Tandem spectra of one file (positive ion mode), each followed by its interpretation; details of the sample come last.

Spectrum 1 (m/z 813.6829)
{184.0738, 100} "C5H15NO4P+"
{125.0003, 20} "C2H6O4P+"
{104.1076, 2}
{98.9848, 3}
{86.0971, 28} "C5H12N+"
{71.0737, 3}
{60.0817, 6} "C3H10N+"
Result: Fragments are those of a sphingomyelin. Mass fits SM 42:2;O2, C47H93N2O6P, as [M+H]+. RT = 4.2 min

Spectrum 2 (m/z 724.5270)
{364.2623, 36} "C18H39NO4P+"
{361.2745, 100} "C23H37O3+"
{266.2850, 13} "C18H36N+"
{119.0860, 16} "C9H11+"
{107.0863, 12} "C8H11+"
{105.0705, 19} "C8H9+"
{95.0863, 24} "C7H11+"
{93.0706, 24} "C7H9+"
{91.0550, 34} "C7H7+"
{81.0707, 27} "C6H9+"
{79.0551, 27} "C6H7+"
{69.0708, 14} "C5H9+"
{67.0551, 32} "C5H7+"
{55.0552, 16} "C4H7+"
Result: Ion formula C41H75NO7P+; adduct and structure open. (p = 1.00). RT = 4.1 min

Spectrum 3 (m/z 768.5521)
{627.5357, 100} "C41H71O4+"
{341.3065, 35} "C21H41O3+"
{184.0740, 85} "C5H15NO4P+"
{125.0001, 17} "C2H6O4P+"
{105.0704, 15} "C8H9+"
{95.0863, 29} "C7H11+"
{93.0708, 17} "C7H9+"
{91.0550, 28} "C7H7+"
{86.0972, 34} "C5H12N+"
{81.0707, 23} "C6H9+"
{79.0551, 21} "C6H7+"
{71.0864, 22} "C5H11+"
{67.0551, 30} "C5H7+"
{57.0708, 38} "C4H9+"
Result: Ion formula C43H79NO8P+; adduct and structure open. Likely class: Glycerophospholipids. (p = 0.93). RT = 4.3 min

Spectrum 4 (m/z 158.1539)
{158.1544, 100} "precursor"
{112.1126, 19} "C7H14N+ loss of C2H6O"
{112.0764, 4}
{102.0921, 34} "C5H12NO+ loss of C4H8"
{102.0557, 4}
{95.0863, 2} "C7H11+ loss of C2H9NO"
{88.0763, 2} "C4H10NO+ loss of C5H10"
{87.0560, 6}
{86.0972, 15} "C5H12N+ loss of C4H8O"
{71.0863, 2} "C5H11+ loss of C4H9NO"
{70.0659, 3} "C4H8N+ loss of C5H12O"
{69.0707, 4} "C5H9+ loss of C4H11NO"
{57.0708, 12} "C4H9+"
{56.0504, 7} "C3H6N+"
Result: C9H20NO+; most likely C9H19NO as [M+H]+. No structure assigned. (p = 0.92). RT = 4.2 min

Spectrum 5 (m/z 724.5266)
{364.2617, 36} "C18H39NO4P+"
{361.2744, 100} "C23H37O3+"
{133.1016, 13} "C10H13+"
{131.0861, 11} "C10H11+"
{119.0864, 14} "C9H11+"
{105.0705, 20} "C8H9+"
{95.0863, 23} "C7H11+"
{93.0705, 23} "C7H9+"
{91.0550, 33} "C7H7+"
{81.0707, 32} "C6H9+"
{79.0550, 26} "C6H7+"
{69.0707, 17} "C5H9+"
{67.0551, 37} "C5H7+"
{55.0551, 17} "C4H7+"
Result: Lipid PE O-36:5 (C41H74NO7P, [M+H]+); chains and positions are not fixed. (p = 0.97). RT = 4.3 min

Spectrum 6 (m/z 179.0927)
{179.0933, 29} "precursor"
{161.0824, 4}
{138.0666, 4}
{137.0826, 100} "C6H9N4+ loss of C2H2O"
{125.0156, 8}
{120.0561, 8} "C6H6N3+ loss of C2H5NO"
{110.0720, 9} "C5H8N3+ loss of C3H3NO"
{97.0402, 9} "C4H5N2O+ loss of C4H6N2"
{96.0564, 5} "C4H6N3+ loss of C4H5NO"
{95.0611, 30} "C5H7N2+ loss of C3H4N2O"
{69.9673, 4}
{69.0454, 6} "C3H5N2+"
{68.0503, 9} "C4H6N+"
{56.0141, 12} "C2H2NO+"
Result: Ion formula C8H11N4O+; adduct and structure open. (p = 1.00). RT = 4.2 min

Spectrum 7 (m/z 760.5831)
{184.0739, 100} "C5H15NO4P+"
{125.0004, 20} "C2H6O4P+"
{98.9849, 3}
{86.0972, 28} "C5H12N+"
{71.0738, 3}
{60.0817, 5} "C3H10N+"
Result: Level 3: PC 34:1 | C42H82NO8P | [M+H]+. RT = 4.3 min

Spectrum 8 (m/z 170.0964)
{170.0968, 100} "precursor"
{153.0699, 1} "C12H9+ loss of NH3"
{133.0766, 1}
{124.0878, 1}
{98.0718, 2}
{93.0580, 21} "C6H7N+•"
{92.0502, 14} "C6H6N+ loss of C6H6"
{69.0708, 1}
{65.0395, 1}
{59.0612, 1}
{56.0504, 1}
Result: Ion formula C12H12N+; adduct and structure open. (p = 1.00). RT = 4.2 min

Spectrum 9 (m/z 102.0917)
{102.0920, 100} "precursor"
{87.0686, 1}
{85.0292, 3}
{84.0450, 1}
{74.0972, 9} "C4H12N+ loss of CO"
{74.0609, 34} "C3H8NO+ loss of C2H4"
{72.0816, 3} "C4H10N+ loss of CH2O"
{60.0646, 2}
{60.0453, 2} "C2H6NO+ loss of C3H6"
{59.0738, 1}
{59.0613, 2}
{58.0660, 7} "C3H8N+ loss of C2H4O"
{57.0708, 2} "C4H9+ loss of CH3NO"
{56.0504, 6} "C3H6N+ loss of C2H6O"
Result: Ion formula C5H12NO+; adduct and structure open. (p = 1.00). RT = 4.3 min

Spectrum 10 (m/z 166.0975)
{166.0979, 44} "precursor"
{149.0726, 4}
{148.0867, 3}
{142.9671, 3}
{125.0818, 5}
{125.0721, 6} "C6H9N2O+ loss of C2H3N"
{124.0875, 100} "C6H10N3+ loss of C2H2O"
{120.0814, 17}
{107.0611, 6} "C6H7N2+ loss of C2H5NO"
{84.0451, 10} "C4H6NO+ loss of C4H6N2"
{83.0612, 7} "C4H7N2+ loss of C4H5NO"
Result: C8H12N3O+; most likely C8H11N3O as [M+H]+. No structure assigned. (p = 0.85). RT = 4.2 min

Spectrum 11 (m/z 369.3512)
{369.3524, 100} "precursor"
{161.1330, 33} "C12H17+"
{147.1173, 43} "C11H15+"
{135.1173, 28} "C10H15+"
{133.1017, 14} "C10H13+"
{109.1018, 32} "C8H13+"
{107.0861, 15} "C8H11+"
{105.0705, 19} "C8H9+"
{95.0863, 38} "C7H11+"
{93.0706, 19} "C7H9+"
{83.0863, 15} "C6H11+"
{81.0707, 37} "C6H9+"
{69.0708, 16} "C5H9+"
{67.0551, 18} "C5H7+"
Result: Ion formula C27H45+; adduct and structure open. Likely class: Steroids and steroid derivatives. (p = 1.00). RT = 4.3 min

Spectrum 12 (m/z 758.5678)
{184.0740, 100} "C5H15NO4P+"
{125.0004, 19} "C2H6O4P+"
{98.9848, 3}
{86.0972, 28} "C5H12N+"
{71.0738, 3}
{60.0817, 6} "C3H10N+"
Result: Lipid: PC 34:2 (C42H80NO8P, [M+H]+). RT = 4.1 min

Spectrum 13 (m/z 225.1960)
{225.1968, 100} "precursor"
{208.0614, 6}
{201.9734, 2}
{180.0658, 3}
{143.1183, 10} "C7H15N2O+ loss of C6H10"
{126.0189, 6}
{125.0156, 4}
{100.1128, 29} "C6H14N+"
{95.0863, 2} "C7H11+"
{83.0863, 12} "C6H11+"
{81.0707, 1} "C6H9+"
{67.0551, 2} "C5H7+"
{61.0406, 13}
{55.0551, 5} "C4H7+"
Result: [M+H]+ of C13H24N2O: Dicyclohexylurea, O=C(NC1CCCCC1)NC1CCCCC1. Likely class: Organic carbonic acids and derivatives. (p = 0.95). RT = 4.1 min.
Possible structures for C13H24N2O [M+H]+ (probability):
  Dicyclohexylurea, O=C(NC1CCCCC1)NC1CCCCC1 (0.95)
  not listed (0.05)

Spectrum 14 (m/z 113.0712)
{113.0716, 16} "precursor"
{96.0087, 2}
{95.0611, 6} "C5H7N2+ loss of H2O"
{90.0016, 4}
{86.0609, 4} "C4H8NO+ loss of HCN"
{83.0611, 100} "C4H7N2+ loss of CH2O"
{70.0660, 2}
{70.0296, 6} "C3H4NO+ loss of C2H5N"
{69.0457, 3}
{68.0503, 2}
{60.0454, 2}
{54.0348, 13} "C3H4N+ loss of C2H5NO"
Result: Ion formula C5H9N2O+; adduct and structure open. (p = 1.00). RT = 4.1 min

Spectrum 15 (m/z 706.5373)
{706.5353, 2} "precursor"
{185.0774, 2}
{184.0739, 100} "C5H15NO4P+"
{125.0003, 20} "C2H6O4P+"
{98.9848, 3}
{86.0971, 29} "C5H12N+"
{71.0738, 3}
{60.0817, 6} "C3H10N+"
Result: Level 3: PC 30:0 | C38H76NO8P | [M+H]+. Sum composition; the individual chains are not resolved. RT = 4.2 min

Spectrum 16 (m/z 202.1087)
{202.1097, 47} "precursor"
{179.0937, 21}
{175.0979, 7} "C9H11N4+ loss of HCN"
{162.0896, 7}
{161.0827, 100} "C8H9N4+ loss of C2H3N"
{160.0875, 4} "C9H10N3+ loss of CH2N2"
{134.0716, 15} "C7H8N3+ loss of C3H4N2"
{121.0639, 5}
{120.0561, 28} "C6H6N3+ loss of C4H6N2"
{96.0454, 4}
{93.0454, 14} "C5H5N2+"
{79.0299, 7} "C4H3N2+"
{68.0500, 5} "C4H6N+"
{67.0214, 3}
Result: Ion formula C10H12N5+; adduct and structure open. (p = 0.99). RT = 4.4 min

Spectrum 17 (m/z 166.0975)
{166.0980, 41} "precursor"
{149.0712, 4}
{148.0872, 3}
{142.9672, 3}
{125.0826, 5}
{125.0715, 8} "C6H9N2O+ loss of C2H3N"
{124.0874, 100} "C6H10N3+ loss of C2H2O"
{120.0813, 16}
{107.0610, 6} "C6H7N2+ loss of C2H5NO"
{84.0451, 9} "C4H6NO+ loss of C4H6N2"
{83.0612, 11} "C4H7N2+ loss of C4H5NO"
Result: C8H12N3O+; most likely C8H11N3O as [M+H]+. No structure assigned. (p = 0.85). RT = 4.4 min

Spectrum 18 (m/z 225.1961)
{225.1969, 100} "precursor"
{208.0610, 7}
{197.1037, 3}
{183.0883, 5}
{179.0936, 5}
{143.1184, 12} "C7H15N2O+ loss of C6H10"
{137.0828, 5}
{126.0191, 7}
{125.0159, 4}
{113.0828, 3}
{100.1128, 31} "C6H14N+"
{83.0864, 14} "C6H11+"
{61.0406, 14}
{55.0551, 7} "C4H7+"
Result: [M+H]+ of C13H24N2O: Dicyclohexylurea, O=C(NC1CCCCC1)NC1CCCCC1. (p = 0.97). RT = 4.3 min.
Possible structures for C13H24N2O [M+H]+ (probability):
  Dicyclohexylurea, O=C(NC1CCCCC1)NC1CCCCC1 (0.97)
  not listed (0.03)

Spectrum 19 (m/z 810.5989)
{810.5961, 4} "precursor"
{184.0739, 100} "C5H15NO4P+"
{146.9822, 4}
{125.0003, 20} "C2H6O4P+"
{98.9848, 3}
{86.0972, 33} "C5H12N+"
{71.0738, 3}
{60.0817, 5} "C3H10N+"
Result: C46H85NO8P+; most likely C46H84NO8P as [M+H]+. No structure assigned. (p = 0.94). RT = 4.3 min

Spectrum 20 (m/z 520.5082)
{520.5119, 16} "precursor"
{502.5019, 7} "C34H64NO+ loss of H2O"
{282.2792, 11}
{264.2691, 100} "C18H34N+"
{252.2690, 8} "C17H34N+"
{96.0815, 3}
{95.0862, 4} "C7H11+"
{93.0706, 5} "C7H9+"
{82.0659, 17} "C5H8N+"
{81.0707, 4}
{79.0550, 4} "C6H7+"
{69.0708, 4}
{67.0551, 6} "C5H7+"
{56.0504, 4}
Result: Level 3: Cer 18:1;O2/16:0 | C34H67NO3 | [M+H-H2O]+. RT = 4.3 min

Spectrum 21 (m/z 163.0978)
{163.0982, 100} "precursor"
{146.0718, 3}
{140.0823, 29}
{136.0873, 22} "C7H10N3+ loss of HCN"
{123.0796, 63} "C6H9N3+•"
{122.0718, 97} "C6H8N3+ loss of C2H3N"
{121.0764, 3}
{98.0719, 3}
{97.0767, 2}
{95.0610, 13} "C5H7N2+ loss of C3H4N2"
{91.0547, 2}
{82.0533, 94}
{81.0455, 76} "C4H5N2+ loss of C4H6N2"
{54.0348, 96} "C3H4N+"
Result: Ion formula C8H11N4+; adduct and structure open. (p = 1.00). RT = 4.2 min

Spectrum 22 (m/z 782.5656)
{782.5670, 39} "precursor"
{723.4945, 36}
{599.5021, 44} "C37H68NaO4+"
{184.0739, 80}
{146.9822, 90} "C2H5NaO4P+"
{125.0003, 17}
{95.0861, 19} "C7H11+"
{86.0972, 100} "C5H12N+"
{81.0707, 17} "C6H9+"
{71.0863, 13} "C5H11+"
{71.0738, 19}
{69.0707, 16} "C5H9+"
{67.0551, 17} "C5H7+"
{57.0708, 19} "C4H9+"
Result: Ion formula probably C42H82NNaO8P+. Likely class: Glycerophospholipids. (p = 0.64). RT = 4.4 min

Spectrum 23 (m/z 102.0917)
{102.0920, 100} "precursor"
{87.0687, 1}
{85.0292, 4}
{84.0451, 1}
{74.0972, 9} "C4H12N+ loss of CO"
{74.0609, 30} "C3H8NO+ loss of C2H4"
{72.0817, 2} "C4H10N+ loss of CH2O"
{60.0646, 3}
{60.0452, 2} "C2H6NO+ loss of C3H6"
{59.0739, 1}
{59.0612, 3}
{58.0660, 6} "C3H8N+ loss of C2H4O"
{57.0708, 2} "C4H9+ loss of CH3NO"
{56.0504, 7} "C3H6N+ loss of C2H6O"
Result: Ion formula C5H12NO+; adduct and structure open. Likely class: Carboxylic acids and derivatives. (p = 1.00). RT = 4.1 min

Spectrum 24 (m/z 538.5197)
{520.5117, 17}
{300.3093, 4}
{299.3063, 4}
{283.2830, 23}
{282.2773, 27}
{281.2963, 6}
{264.2691, 100} "C18H34N+"
{252.2687, 7}
{96.0814, 4}
{95.0862, 4} "C7H11+"
{82.0660, 16} "C5H8N+"
{81.0706, 5} "C6H9+"
{67.0551, 6} "C5H7+"
{56.0504, 4} "C3H6N+"
Result: [M+H]+ of C34H67NO3. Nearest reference: Cer 18:1;O2/16:0; the fit is partial. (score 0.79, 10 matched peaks). RT = 4.3 min

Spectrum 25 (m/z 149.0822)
{149.0824, 100} "precursor"
{140.0820, 8}
{122.0718, 31} "C6H8N3+ loss of HCN"
{121.0289, 3}
{108.0691, 16} "C6H8N2+•"
{108.0569, 10} "C5H6N3+ loss of C2H3N"
{107.0612, 10} "C6H7N2+ loss of CH2N2"
{106.0403, 5} "C5H4N3+ loss of C2H5N"
{105.0340, 3}
{95.0607, 3} "C5H7N2+ loss of C2H2N2"
{81.0455, 8} "C4H5N2+ loss of C3H4N2"
{68.0502, 5} "C4H6N+ loss of C3H3N3"
{67.0299, 40} "C3H3N2+ loss of C4H6N2"
{65.0395, 3} "C5H5+ loss of C2H4N4"
Result: Ion formula C7H9N4+; adduct and structure open. (p = 1.00). RT = 4.2 min

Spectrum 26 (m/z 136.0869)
{136.0873, 100} "precursor"
{119.0609, 4} "C7H7N2+ loss of NH3"
{109.0767, 42} "C6H9N2+ loss of HCN"
{109.0110, 5}
{108.0815, 4}
{108.0563, 3} "C5H6N3+ loss of C2H4"
{107.0609, 2} "C6H7N2+ loss of CH3N"
{96.0689, 30}
{95.0612, 23} "C5H7N2+ loss of C2H3N"
{94.0660, 3} "C6H8N+ loss of CH2N2"
{91.0549, 9}
{81.0454, 2} "C4H5N2+ loss of C3H5N"
{68.0503, 15} "C4H6N+ loss of C3H4N2"
{54.0347, 8} "C3H4N+ loss of C4H6N2"
Result: Ion formula C7H10N3+; adduct and structure open. (p = 1.00). RT = 4.2 min

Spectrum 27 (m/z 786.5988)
{184.0739, 100} "C5H15NO4P+"
{125.0003, 20} "C2H6O4P+"
{98.9848, 3}
{86.0972, 30} "C5H12N+"
{71.0738, 3}
{60.0817, 6} "C3H10N+"
Result: phosphatidylcholine; PC 36:2; C44H84NO8P; [M+H]+. RT = 4.3 min

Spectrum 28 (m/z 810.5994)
{810.6031, 2} "precursor"
{184.0739, 100} "C5H15NO4P+"
{125.0003, 23} "C2H6O4P+"
{98.9848, 4}
{86.0971, 33} "C5H12N+"
{71.0738, 4}
{60.0817, 5} "C3H10N+"
Result: [M+H]+ of PC 38:4, C46H84NO8P (rule-based lipid annotation). RT = 4.2 min

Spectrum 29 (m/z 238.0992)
{238.0999, 72} "precursor"
{220.0894, 29} "C13H15ClN+ loss of H2O"
{207.0576, 25} "C12H12ClO+ loss of CH5N"
{189.0474, 5} "C12H10Cl+ loss of CH7NO"
{179.0628, 30} "C11H12Cl+ loss of C2H5NO"
{165.0107, 3} "C9H6ClO+ loss of C4H11N"
{163.0317, 15} "C10H8Cl+ loss of C3H9NO"
{154.0779, 3}
{152.0271, 6} "C8H7ClN+ loss of C5H10O"
{151.0314, 4} "C9H8Cl+ loss of C4H9NO"
{125.0158, 100} "C7H6Cl+ chlorobenzyl"
{67.0551, 5} "C5H7+"
Result: Ketamine, C13H16ClNO, [M+H]+, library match (level 2). SMILES CNC1(c2ccccc2Cl)CCCCC1=O. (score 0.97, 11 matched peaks). RT = 4.1 min

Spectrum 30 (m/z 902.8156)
{605.5507, 30}
{603.5359, 100} "C39H71O4+"
{601.5200, 27} "C39H69O4+"
{184.0740, 13}
{121.1017, 9} "C9H13+"
{109.1019, 14} "C8H13+"
{97.1019, 13} "C7H13+"
{95.0862, 36} "C7H11+"
{93.0706, 14} "C7H9+"
{83.0863, 19} "C6H11+"
{81.0707, 45} "C6H9+"
{71.0863, 13} "C5H11+"
{69.0707, 33} "C5H9+"
{67.0551, 37} "C5H7+"
Result: Lipid: TG 54:3 (C57H104O6, [M+NH4]+). Sum composition; the individual chains are not resolved. RT = 4.4 min

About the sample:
Species: Mus musculus
Mass spectrometer: Q Exactive Plus
Method: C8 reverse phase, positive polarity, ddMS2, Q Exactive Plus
Material: lung tissue
Health: influenza
Extract: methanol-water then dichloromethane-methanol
Treatment: influenza A virus infection
Latitude and longitude as deposited: 35.19 N, 97.44 W
Title: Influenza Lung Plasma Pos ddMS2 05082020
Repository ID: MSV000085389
